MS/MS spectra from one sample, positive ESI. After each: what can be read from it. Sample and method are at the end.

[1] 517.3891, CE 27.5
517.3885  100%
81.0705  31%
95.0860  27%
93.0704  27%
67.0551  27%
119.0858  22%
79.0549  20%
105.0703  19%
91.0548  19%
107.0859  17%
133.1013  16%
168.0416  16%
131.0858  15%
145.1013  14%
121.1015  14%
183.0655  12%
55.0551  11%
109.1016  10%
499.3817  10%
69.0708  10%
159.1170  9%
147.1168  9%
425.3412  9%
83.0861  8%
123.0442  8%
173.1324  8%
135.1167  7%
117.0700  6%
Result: The ion is C32H53O5+.
Fragment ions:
- 55.0551 C4H7+
- 67.0551 C5H7+
- 69.0708 C5H9+
- 79.0549 C6H7+
- 81.0705 C6H9+
- 83.0861 C6H11+
- 91.0548 C7H7+
- 93.0704 C7H9+
- 95.0860 C7H11+
- 105.0703 C8H9+
- 107.0859 C8H11+
- 109.1016 C8H13+
- 117.0700 C9H9+
- 119.0858 C9H11+
- 121.1015 C9H13+
- 123.0442 C7H7O2+
- 131.0858 C10H11+
- 133.1013 C10H13+
- 135.1167 C10H15+
- 145.1013 C11H13+
- 147.1168 C11H15+
- 159.1170 C12H15+
- 168.0416 C8H8O4+•
- 173.1324 C13H17+
- 183.0655 C9H11O4+
- 425.3412 C29H45O2+ (loss of C3H8O3)
- 517.3885 C32H53O5+ (precursor)

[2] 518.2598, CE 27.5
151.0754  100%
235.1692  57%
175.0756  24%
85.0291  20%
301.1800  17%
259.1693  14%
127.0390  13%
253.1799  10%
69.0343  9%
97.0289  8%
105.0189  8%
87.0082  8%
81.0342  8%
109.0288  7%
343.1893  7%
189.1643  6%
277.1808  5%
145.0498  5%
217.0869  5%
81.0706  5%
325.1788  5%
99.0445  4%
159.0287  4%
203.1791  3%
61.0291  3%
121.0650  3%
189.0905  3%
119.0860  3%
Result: Likely formula C24H36O11 ([M+NH4]+, ion C24H40NO11+).
Fragment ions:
- 69.0343 C4H5O+
- 81.0342 C5H5O+
- 81.0706 C6H9+
- 85.0291 C4H5O2+
- 87.0082 C3H3O3+
- 97.0289 C5H5O2+
- 99.0445 C5H7O2+
- 105.0189 C3H5O4+
- 109.0288 C6H5O2+
- 127.0390 C6H7O3+
- 145.0498 C6H9O4+
- 151.0754 C9H11O2+
- 159.0287 C6H7O5+
- 175.0756 C11H11O2+
- 189.1643 C14H21+
- 217.0869 C13H13O3+
- 235.1692 C15H23O2+
- 253.1799 C15H25O3+
- 259.1693 C17H23O2+
- 277.1808 C17H25O3+

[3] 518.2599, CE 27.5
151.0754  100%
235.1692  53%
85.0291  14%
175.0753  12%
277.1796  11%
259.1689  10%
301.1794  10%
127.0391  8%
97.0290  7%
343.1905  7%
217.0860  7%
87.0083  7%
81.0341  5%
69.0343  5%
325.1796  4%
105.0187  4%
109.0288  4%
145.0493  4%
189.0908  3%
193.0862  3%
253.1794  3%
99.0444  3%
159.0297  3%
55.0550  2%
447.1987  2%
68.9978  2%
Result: Likely formula C24H36O11 ([M+NH4]+, ion C24H40NO11+).
Fragment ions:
- 69.0343 C4H5O+
- 81.0341 C5H5O+
- 85.0291 C4H5O2+
- 87.0083 C3H3O3+
- 97.0290 C5H5O2+
- 105.0187 C3H5O4+
- 127.0391 C6H7O3+
- 151.0754 C9H11O2+
- 175.0753 C11H11O2+
- 217.0860 C13H13O3+
- 235.1692 C15H23O2+
- 259.1689 C17H23O2+
- 277.1796 C17H25O3+
- 325.1796 C21H25O3+
- 343.1905 C21H27O4+

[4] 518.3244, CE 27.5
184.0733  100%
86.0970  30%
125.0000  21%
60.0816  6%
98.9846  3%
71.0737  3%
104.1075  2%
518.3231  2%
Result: lysophosphatidylcholine; LPC 18:3; C26H48NO7P; [M+H]+.
Fragment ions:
- 60.0816 C3H10N+
- 86.0970 C5H12N+
- 125.0000 C2H6O4P+
- 184.0733 C5H15NO4P+
- 518.3231 C26H49NO7P+ (precursor)

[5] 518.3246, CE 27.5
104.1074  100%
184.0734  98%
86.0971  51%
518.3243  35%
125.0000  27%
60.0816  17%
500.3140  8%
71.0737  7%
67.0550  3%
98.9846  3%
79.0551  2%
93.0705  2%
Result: LPC 18:3, C26H48NO7P, [M+H]+; lysophosphatidylcholine by its class-specific fragments.
Fragment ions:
- 60.0816 C3H10N+
- 86.0971 C5H12N+
- 104.1074 C5H14NO+
- 125.0000 C2H6O4P+
- 184.0734 C5H15NO4P+
- 500.3140 C26H47NO6P+ (loss of H2O)
- 518.3243 C26H49NO7P+ (precursor)

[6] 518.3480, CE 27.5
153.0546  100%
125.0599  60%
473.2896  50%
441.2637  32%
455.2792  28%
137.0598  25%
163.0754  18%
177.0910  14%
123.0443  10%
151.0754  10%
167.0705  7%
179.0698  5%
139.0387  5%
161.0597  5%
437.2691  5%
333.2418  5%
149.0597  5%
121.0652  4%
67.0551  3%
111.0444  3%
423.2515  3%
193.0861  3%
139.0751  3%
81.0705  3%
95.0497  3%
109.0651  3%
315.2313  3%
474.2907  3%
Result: The ion is C30H48NO6+.
Fragment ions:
- 121.0652 C8H9O+
- 123.0443 C7H7O2+
- 125.0599 C7H9O2+
- 137.0598 C8H9O2+
- 139.0387 C7H7O3+
- 149.0597 C9H9O2+
- 151.0754 C9H11O2+
- 153.0546 C8H9O3+
- 161.0597 C10H9O2+
- 163.0754 C10H11O2+
- 167.0705 C9H11O3+
- 177.0910 C11H13O2+
- 179.0698 C10H11O3+
- 333.2418 C21H33O3+
- 437.2691 C28H37O4+ (loss of C2H11NO2)
- 441.2637 C27H37O5+ (loss of C3H11NO)
- 455.2792 C28H39O5+ (loss of C2H9NO)
- 473.2896 C28H41O6+ (loss of C2H7N)

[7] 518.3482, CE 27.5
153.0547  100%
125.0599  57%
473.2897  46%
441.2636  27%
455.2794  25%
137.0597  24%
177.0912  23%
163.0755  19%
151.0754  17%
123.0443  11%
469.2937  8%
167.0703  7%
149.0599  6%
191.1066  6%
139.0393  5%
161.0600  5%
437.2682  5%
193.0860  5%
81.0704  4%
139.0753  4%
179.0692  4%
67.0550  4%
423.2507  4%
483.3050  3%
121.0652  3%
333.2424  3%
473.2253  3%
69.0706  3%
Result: The ion is C30H48NO6+.
Fragment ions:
- 81.0704 C6H9+
- 123.0443 C7H7O2+
- 125.0599 C7H9O2+
- 137.0597 C8H9O2+
- 139.0393 C7H7O3+
- 149.0599 C9H9O2+
- 151.0754 C9H11O2+
- 153.0547 C8H9O3+
- 161.0600 C10H9O2+
- 163.0755 C10H11O2+
- 167.0703 C9H11O3+
- 177.0912 C11H13O2+
- 191.1066 C12H15O2+
- 193.0860 C11H13O3+
- 437.2682 C28H37O4+ (loss of C2H11NO2)
- 441.2636 C27H37O5+ (loss of C3H11NO)
- 455.2794 C28H39O5+ (loss of C2H9NO)
- 469.2937 C29H41O5+ (loss of CH7NO)
- 473.2897 C28H41O6+ (loss of C2H7N)

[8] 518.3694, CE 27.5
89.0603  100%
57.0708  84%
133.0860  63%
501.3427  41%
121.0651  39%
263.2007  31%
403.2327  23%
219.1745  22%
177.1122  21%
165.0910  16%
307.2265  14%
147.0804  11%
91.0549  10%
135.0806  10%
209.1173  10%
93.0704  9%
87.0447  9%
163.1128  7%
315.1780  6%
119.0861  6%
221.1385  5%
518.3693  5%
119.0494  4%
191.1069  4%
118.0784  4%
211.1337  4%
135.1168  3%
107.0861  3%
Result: Likely formula C27H48O8 ([M+NH4]+, ion C27H52NO8+). Likely class: Benzene and substituted derivatives.
Fragment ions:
- 57.0708 C4H9+
- 87.0447 C4H7O2+
- 91.0549 C7H7+
- 93.0704 C7H9+
- 119.0494 C8H7O+
- 119.0861 C9H11+
- 121.0651 C8H9O+
- 135.0806 C9H11O+
- 147.0804 C10H11O+
- 163.1128 C11H15O+
- 165.0910 C10H13O2+
- 191.1069 C12H15O2+
- 209.1173 C12H17O3+
- 219.1745 C15H23O+
- 263.2007 C17H27O2+
- 403.2327 C20H35O8+
- 501.3427 C27H49O8+ (loss of NH3)
- 518.3693 C27H52NO8+ (precursor)

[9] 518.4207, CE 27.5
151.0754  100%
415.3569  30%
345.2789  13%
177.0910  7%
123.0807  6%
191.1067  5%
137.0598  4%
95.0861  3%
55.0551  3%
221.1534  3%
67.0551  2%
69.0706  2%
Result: Ion formula probably C32H56NO4+.
Fragment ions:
- 123.0807 C8H11O+
- 137.0598 C8H9O2+
- 151.0754 C9H11O2+
- 177.0910 C11H13O2+
- 191.1067 C12H15O2+
- 345.2789 C23H37O2+
- 415.3569 C28H47O2+

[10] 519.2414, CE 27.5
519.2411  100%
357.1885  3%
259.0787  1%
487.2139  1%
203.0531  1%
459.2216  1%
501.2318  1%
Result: Likely formula C22H40O12 ([M+Na]+, ion C22H40NaO12+).
Ranked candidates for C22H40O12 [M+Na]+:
- 0.04 CC(C)CCCCCCC(=O)OCC1OC(OC2OC(CO)C(O)C(O)C2O)C(O)C(O)C1O
- 0.04 COC(=O)CCCCCCCCOC1OC(C)C(O)C(O)C1OC1OC(CO)C(O)C(O)C1O
- 0.03 COC(=O)CCCCCCCCOC1CC(O)C(OC2OC(CO)C(O)C(O)C2O)C(CO)O1
- 0.03 COC(=O)CCCCCCCCOC1OC(CO)C(O)CC1OC1OC(CO)C(O)C(O)C1O
- 0.03 CCCCCCCCCC(=O)OCC1OC(OC2OC(CO)C(O)C(O)C2O)C(O)C(O)C1O
- 0.83 something else
Fragment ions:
- 203.0531 C6H12NaO6+
- 259.0787 C9H16NaO7+
- 357.1885 C16H30NaO7+
- 487.2139 C21H36NaO11+ (loss of CH4O)
- 501.2318 C22H38NaO11+ (loss of H2O)
- 519.2411 C22H40NaO12+ (precursor)

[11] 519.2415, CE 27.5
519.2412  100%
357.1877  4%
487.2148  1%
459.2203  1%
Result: Likely formula C22H40O12 ([M+Na]+, ion C22H40NaO12+).
Ranked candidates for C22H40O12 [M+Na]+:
- 0.04 CC(C)CCCCCCC(=O)OCC1OC(OC2OC(CO)C(O)C(O)C2O)C(O)C(O)C1O
- 0.04 COC(=O)CCCCCCCCOC1OC(C)C(O)C(O)C1OC1OC(CO)C(O)C(O)C1O
- 0.03 COC(=O)CCCCCCCCOC1CC(O)C(OC2OC(CO)C(O)C(O)C2O)C(CO)O1
- 0.03 COC(=O)CCCCCCCCOC1OC(CO)C(O)CC1OC1OC(CO)C(O)C(O)C1O
- 0.03 CCCCCCCCCC(=O)OCC1OC(OC2OC(CO)C(O)C(O)C2O)C(O)C(O)C1O
- 0.83 something else
Fragment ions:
- 357.1877 C16H30NaO7+
- 459.2203 C20H36NaO10+ (loss of C2H4O2)
- 487.2148 C21H36NaO11+ (loss of CH4O)
- 519.2412 C22H40NaO12+ (precursor)

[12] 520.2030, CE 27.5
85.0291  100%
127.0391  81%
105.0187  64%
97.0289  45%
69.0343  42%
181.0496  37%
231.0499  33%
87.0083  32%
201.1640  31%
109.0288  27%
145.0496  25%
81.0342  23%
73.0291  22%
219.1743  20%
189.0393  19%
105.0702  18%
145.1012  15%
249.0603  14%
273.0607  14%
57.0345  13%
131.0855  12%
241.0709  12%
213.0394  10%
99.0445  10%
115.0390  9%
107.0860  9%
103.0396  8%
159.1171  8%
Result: Likely formula C22H30O13 ([M+NH4]+, ion C22H34NO13+).
Fragment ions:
- 57.0345 C3H5O+
- 69.0343 C4H5O+
- 73.0291 C3H5O2+
- 81.0342 C5H5O+
- 85.0291 C4H5O2+
- 87.0083 C3H3O3+
- 97.0289 C5H5O2+
- 99.0445 C5H7O2+
- 103.0396 C4H7O3+
- 105.0187 C3H5O4+
- 105.0702 C8H9+
- 107.0860 C8H11+
- 109.0288 C6H5O2+
- 115.0390 C5H7O3+
- 127.0391 C6H7O3+
- 131.0855 C10H11+
- 145.0496 C6H9O4+
- 145.1012 C11H13+
- 159.1171 C12H15+
- 181.0496 C9H9O4+
- 189.0393 C7H9O6+
- 201.1640 C15H21+
- 213.0394 C9H9O6+
- 219.1743 C15H23O+
- 231.0499 C9H11O7+
- 241.0709 C11H13O6+
- 249.0603 C9H13O8+
- 273.0607 C11H13O8+

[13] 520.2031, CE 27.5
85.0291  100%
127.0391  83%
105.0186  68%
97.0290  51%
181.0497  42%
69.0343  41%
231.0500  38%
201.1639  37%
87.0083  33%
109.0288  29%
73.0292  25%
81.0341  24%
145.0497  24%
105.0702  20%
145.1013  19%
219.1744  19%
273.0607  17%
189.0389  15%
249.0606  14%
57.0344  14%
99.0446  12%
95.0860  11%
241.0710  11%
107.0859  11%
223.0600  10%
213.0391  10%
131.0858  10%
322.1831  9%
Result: Likely formula C22H30O13 ([M+NH4]+, ion C22H34NO13+). Likely class: Organooxygen compounds.
Fragment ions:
- 57.0344 C3H5O+
- 69.0343 C4H5O+
- 73.0292 C3H5O2+
- 81.0341 C5H5O+
- 85.0291 C4H5O2+
- 87.0083 C3H3O3+
- 95.0860 C7H11+
- 97.0290 C5H5O2+
- 99.0446 C5H7O2+
- 105.0186 C3H5O4+
- 105.0702 C8H9+
- 107.0859 C8H11+
- 109.0288 C6H5O2+
- 127.0391 C6H7O3+
- 131.0858 C10H11+
- 145.0497 C6H9O4+
- 145.1013 C11H13+
- 181.0497 C9H9O4+
- 189.0389 C7H9O6+
- 201.1639 C15H21+
- 213.0391 C9H9O6+
- 219.1744 C15H23O+
- 223.0600 C11H11O5+
- 231.0500 C9H11O7+
- 241.0710 C11H13O6+
- 249.0606 C9H13O8+
- 273.0607 C11H13O8+

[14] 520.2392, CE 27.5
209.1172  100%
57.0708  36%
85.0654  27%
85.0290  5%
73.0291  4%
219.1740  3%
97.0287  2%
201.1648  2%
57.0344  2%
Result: Likely formula C23H34O12 ([M+NH4]+, ion C23H38NO12+). Likely class: Organooxygen compounds.
Fragment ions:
- 57.0708 C4H9+
- 85.0290 C4H5O2+
- 85.0654 C5H9O+
- 209.1172 C12H17O3+

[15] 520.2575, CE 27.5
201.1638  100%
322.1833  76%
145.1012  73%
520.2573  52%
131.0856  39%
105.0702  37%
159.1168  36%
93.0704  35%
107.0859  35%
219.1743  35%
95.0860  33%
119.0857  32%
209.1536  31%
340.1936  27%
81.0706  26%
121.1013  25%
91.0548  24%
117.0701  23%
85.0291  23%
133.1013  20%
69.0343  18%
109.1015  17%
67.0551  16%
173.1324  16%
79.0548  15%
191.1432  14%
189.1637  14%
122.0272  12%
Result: Likely formula C24H41NO9S ([M+H]+, ion C24H42NO9S+).
Fragment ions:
- 67.0551 C5H7+
- 69.0343 C4H5O+
- 79.0548 C6H7+
- 81.0706 C6H9+
- 85.0291 C4H5O2+
- 91.0548 C7H7+
- 93.0704 C7H9+
- 95.0860 C7H11+
- 105.0702 C8H9+
- 107.0859 C8H11+
- 109.1015 C8H13+
- 117.0701 C9H9+
- 119.0857 C9H11+
- 121.1013 C9H13+
- 122.0272 C3H8NO2S+
- 131.0856 C10H11+
- 133.1013 C10H13+
- 145.1012 C11H13+
- 159.1168 C12H15+
- 173.1324 C13H17+
- 189.1637 C14H21+
- 191.1432 C13H19O+
- 201.1638 C15H21+
- 209.1536 C13H21O2+
- 219.1743 C15H23O+
- 322.1833 C18H28NO2S+
- 340.1936 C18H30NO3S+
- 520.2573 C24H42NO9S+ (precursor)

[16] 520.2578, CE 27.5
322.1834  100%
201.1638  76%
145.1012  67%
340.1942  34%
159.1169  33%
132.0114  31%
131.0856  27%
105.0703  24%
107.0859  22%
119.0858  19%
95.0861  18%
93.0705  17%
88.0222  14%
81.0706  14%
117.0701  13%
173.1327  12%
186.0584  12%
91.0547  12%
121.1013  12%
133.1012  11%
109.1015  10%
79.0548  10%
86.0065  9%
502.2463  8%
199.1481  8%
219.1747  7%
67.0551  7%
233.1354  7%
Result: Likely formula C24H41NO9S ([M+H]+, ion C24H42NO9S+). Likely class: Prenol lipids.
Fragment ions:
- 67.0551 C5H7+
- 79.0548 C6H7+
- 81.0706 C6H9+
- 86.0065 C3H4NS+
- 88.0222 C3H6NS+
- 91.0547 C7H7+
- 93.0705 C7H9+
- 95.0861 C7H11+
- 105.0703 C8H9+
- 107.0859 C8H11+
- 109.1015 C8H13+
- 117.0701 C9H9+
- 119.0858 C9H11+
- 121.1013 C9H13+
- 131.0856 C10H11+
- 132.0114 C4H6NO2S+
- 133.1012 C10H13+
- 145.1012 C11H13+
- 159.1169 C12H15+
- 173.1327 C13H17+
- 186.0584 C8H12NO2S+
- 199.1481 C15H19+
- 201.1638 C15H21+
- 219.1747 C15H23O+
- 233.1354 C15H21S+
- 322.1834 C18H28NO2S+
- 340.1942 C18H30NO3S+
- 502.2463 C24H40NO8S+ (loss of H2O)

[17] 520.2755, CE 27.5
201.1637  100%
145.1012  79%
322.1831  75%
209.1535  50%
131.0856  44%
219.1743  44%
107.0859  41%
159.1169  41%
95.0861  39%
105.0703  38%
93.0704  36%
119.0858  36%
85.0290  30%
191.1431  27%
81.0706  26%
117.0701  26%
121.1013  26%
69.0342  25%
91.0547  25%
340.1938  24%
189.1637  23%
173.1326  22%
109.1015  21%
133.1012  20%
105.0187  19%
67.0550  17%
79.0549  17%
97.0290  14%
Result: Likely formula C24H38O11 ([M+NH4]+, ion C24H42NO11+).
Fragment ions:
- 67.0550 C5H7+
- 69.0342 C4H5O+
- 79.0549 C6H7+
- 81.0706 C6H9+
- 85.0290 C4H5O2+
- 91.0547 C7H7+
- 93.0704 C7H9+
- 95.0861 C7H11+
- 97.0290 C5H5O2+
- 105.0187 C3H5O4+
- 105.0703 C8H9+
- 107.0859 C8H11+
- 109.1015 C8H13+
- 117.0701 C9H9+
- 119.0858 C9H11+
- 121.1013 C9H13+
- 131.0856 C10H11+
- 133.1012 C10H13+
- 145.1012 C11H13+
- 159.1169 C12H15+
- 173.1326 C13H17+
- 189.1637 C14H21+
- 191.1431 C13H19O+
- 201.1637 C15H21+
- 209.1535 C13H21O2+
- 219.1743 C15H23O+

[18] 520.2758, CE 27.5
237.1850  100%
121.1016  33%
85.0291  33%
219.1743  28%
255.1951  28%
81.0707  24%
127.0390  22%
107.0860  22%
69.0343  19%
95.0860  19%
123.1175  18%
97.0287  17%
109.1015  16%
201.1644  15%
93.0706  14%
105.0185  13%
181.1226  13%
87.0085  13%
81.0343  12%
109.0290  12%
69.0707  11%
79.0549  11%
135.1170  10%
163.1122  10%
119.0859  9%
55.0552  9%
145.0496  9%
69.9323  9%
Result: Likely formula C24H38O11 ([M+NH4]+, ion C24H42NO11+).
Fragment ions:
- 55.0552 C4H7+
- 69.0343 C4H5O+
- 69.0707 C5H9+
- 79.0549 C6H7+
- 81.0343 C5H5O+
- 81.0707 C6H9+
- 85.0291 C4H5O2+
- 87.0085 C3H3O3+
- 93.0706 C7H9+
- 95.0860 C7H11+
- 97.0287 C5H5O2+
- 105.0185 C3H5O4+
- 107.0860 C8H11+
- 109.0290 C6H5O2+
- 109.1015 C8H13+
- 119.0859 C9H11+
- 121.1016 C9H13+
- 123.1175 C9H15+
- 127.0390 C6H7O3+
- 135.1170 C10H15+
- 145.0496 C6H9O4+
- 163.1122 C11H15O+
- 181.1226 C11H17O2+
- 201.1644 C15H21+
- 219.1743 C15H23O+
- 237.1850 C15H25O2+
- 255.1951 C15H27O3+

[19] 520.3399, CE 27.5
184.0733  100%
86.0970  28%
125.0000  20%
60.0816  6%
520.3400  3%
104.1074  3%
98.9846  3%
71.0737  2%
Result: Fragments are those of a lysophosphatidylcholine. Mass fits LPC 18:2, C26H50NO7P, as [M+H]+.
Fragment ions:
- 60.0816 C3H10N+
- 86.0970 C5H12N+
- 125.0000 C2H6O4P+
- 184.0733 C5H15NO4P+
- 520.3400 C26H51NO7P+ (precursor)

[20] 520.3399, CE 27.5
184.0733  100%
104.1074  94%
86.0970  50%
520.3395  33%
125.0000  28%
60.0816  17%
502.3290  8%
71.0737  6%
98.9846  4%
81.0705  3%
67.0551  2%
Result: Fragments are those of a lysophosphatidylcholine. Mass fits LPC 18:2, C26H50NO7P, as [M+H]+.
Fragment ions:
- 60.0816 C3H10N+
- 86.0970 C5H12N+
- 98.9846 H4O4P+
- 104.1074 C5H14NO+
- 125.0000 C2H6O4P+
- 184.0733 C5H15NO4P+
- 502.3290 C26H49NO6P+ (loss of H2O)
- 520.3395 C26H51NO7P+ (precursor)

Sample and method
Source given for the study: Ardisia japonica
Acquired on: Q Exactive
Study: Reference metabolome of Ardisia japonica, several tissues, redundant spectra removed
